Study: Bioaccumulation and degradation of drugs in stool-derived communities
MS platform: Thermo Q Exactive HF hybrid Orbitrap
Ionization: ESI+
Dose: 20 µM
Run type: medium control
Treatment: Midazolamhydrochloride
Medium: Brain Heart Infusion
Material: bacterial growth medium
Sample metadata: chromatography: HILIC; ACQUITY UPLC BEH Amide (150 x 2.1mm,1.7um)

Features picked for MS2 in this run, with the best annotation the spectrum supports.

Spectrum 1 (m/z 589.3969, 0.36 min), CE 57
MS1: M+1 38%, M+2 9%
57.0705 65 C4H9+
59.9908 51 CH2NS+
71.0860 13 C5H11+
79.0546 19 C6H7+
91.0546 42 C7H7+
93.0702 14 C7H9+
95.0494 14 C6H7O+
105.0701 21 C8H9+
107.0493 18 C7H7O+
118.9734 55 C2H3N2S2+
120.0809 11 C8H10N+
149.0958 11 C10H13O+
177.0118 20 C8H5N2OS+
191.1179 34 C11H15N2O+
194.0383 32 C8H8N3OS+
220.1696 31 C14H22NO+
231.0984 30 C10H19N2S2+
233.0743 137 C12H13N2OS+
247.1805 42 C15H23N2O+
250.1009 190 C12H16N3OS+
272.1752 11
289.1369 179 C16H21N2OS+
306.1635 99 C16H24N3OS+
309.0839 33 C13H17N4OS2+
365.1469 18 C17H25N4OS2+
421.2088 39
477.2710 15
589.3967 999 precursor
-> C33H57N4OS2+; most likely C33H56N4OS2 as [M+H]+. No structure assigned. Likely class: Thioethers.
Candidates for C33H56N4OS2 [M+H]+, with the chance of each: 0.48 CCCCCCCCSc1nc(Nc2cc(C(C)(C)C)c(O)c(C(C)(C)C)c2)nc(SCCCCCCCC)n1 | 0.52 other

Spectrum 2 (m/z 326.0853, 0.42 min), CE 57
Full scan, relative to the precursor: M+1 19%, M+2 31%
102.0467 17
128.0496 14
129.0572 11
183.0603 26 C13H8F+
186.0473 10
189.0210 11 C10H6ClN2+
196.0690 12
202.0647 9
208.0556 29 C14H7FN+
209.0636 64 C14H8FN+•
222.0713 56 C15H9FN+
223.0793 13
229.0765 9 C16H9N2+ loss of C2H5ClFN
230.0484 13 C12H9ClN3+ loss of C6H5F
244.0324 101 C14H8ClFN+ loss of C4H6N2
249.0823 85 C16H10FN2+ loss of C2H4ClN
250.0899 40
255.0695 9 C15H12ClN2+ loss of C3H2FN
258.0479 26 C15H10ClFN+ loss of C3H4N2
265.0524 12 C16H10ClN2+ loss of C2H4FN
284.0508 10
285.0588 53 C16H11ClFN2+ loss of C2H3N
289.0528 11
290.1086 60 C18H13FN3+ loss of HCl
291.1165 422 C18H14FN3+•
309.0586 29
326.0854 999 precursor
-> [M+H]+ of Midazolam (C18H13ClFN3); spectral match. Cc1ncc2n1-c1ccc(Cl)cc1C(c1ccccc1F)=NC2

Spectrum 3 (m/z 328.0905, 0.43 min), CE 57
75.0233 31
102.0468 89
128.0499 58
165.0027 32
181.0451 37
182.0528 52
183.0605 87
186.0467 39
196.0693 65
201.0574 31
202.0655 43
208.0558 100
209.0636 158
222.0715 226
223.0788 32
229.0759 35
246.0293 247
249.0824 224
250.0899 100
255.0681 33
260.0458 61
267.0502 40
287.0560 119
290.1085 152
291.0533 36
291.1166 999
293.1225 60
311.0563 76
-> Unknown.

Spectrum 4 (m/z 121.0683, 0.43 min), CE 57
57.0705 988 C4H9+ loss of CH4OS
65.0061 999 CH5OS+ loss of C4H8
89.8874 31
95.0494 52
103.0541 52
121.0664 105
-> C5H13OS+; most likely C5H12OS as [M+H]+. No structure assigned.
Candidates for C5H12OS [M+H]+, with the chance of each: 0.18 2-methyl-2-methylsulfinylpropane, CS(=O)C(C)(C)C | 0.82 other

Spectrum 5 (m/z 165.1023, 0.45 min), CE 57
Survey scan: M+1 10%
78.0342 6
81.0452 78 C4H5N2+ loss of C5H8O
82.0530 38
95.0608 23 C5H7N2+ loss of C4H6O
96.0683 7
105.0450 42 C6H5N2+ loss of C3H8O
106.0528 34 C6H6N2+•
122.0840 7
123.0555 15 C6H7N2O+ loss of C3H6
123.0919 164 C7H11N2+ loss of C2H2O
124.0632 16 C6H8N2O+•
132.0682 7
135.0921 5
137.1069 14 C8H13N2+ loss of CO
147.0917 158 C9H11N2+ loss of H2O
165.1023 999 precursor
-> C9H13N2O+; most likely C9H12N2O as [M+H]+. No structure assigned.

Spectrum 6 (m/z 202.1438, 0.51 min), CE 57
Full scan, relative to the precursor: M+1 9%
69.0703 32
71.0497 117 C4H7O+
72.9376 29
86.0605 27
86.0968 999 C5H12N+
132.1020 436 C6H14NO2+ loss of C4H6O
132.9690 43
150.9803 26
156.1384 90 C9H18NO+ loss of CH2O2
174.0916 105
178.9736 34
-> C10H20NO3+; most likely C10H19NO3 as [M+H]+. No structure assigned.

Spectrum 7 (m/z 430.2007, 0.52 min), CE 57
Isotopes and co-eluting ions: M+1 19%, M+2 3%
56.0500 21
61.0112 206 C2H5S+
70.0656 999 C4H8N+
174.0583 64 C7H12NO2S+
229.1547 250 C11H21N2O3+
299.1059 85 C13H19N2O4S+
-> C19H32N3O6S+; most likely C19H31N3O6S as [M+H]+. No structure assigned.

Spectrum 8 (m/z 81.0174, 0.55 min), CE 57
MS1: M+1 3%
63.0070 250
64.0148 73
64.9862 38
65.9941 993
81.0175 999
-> No confident match or formula.
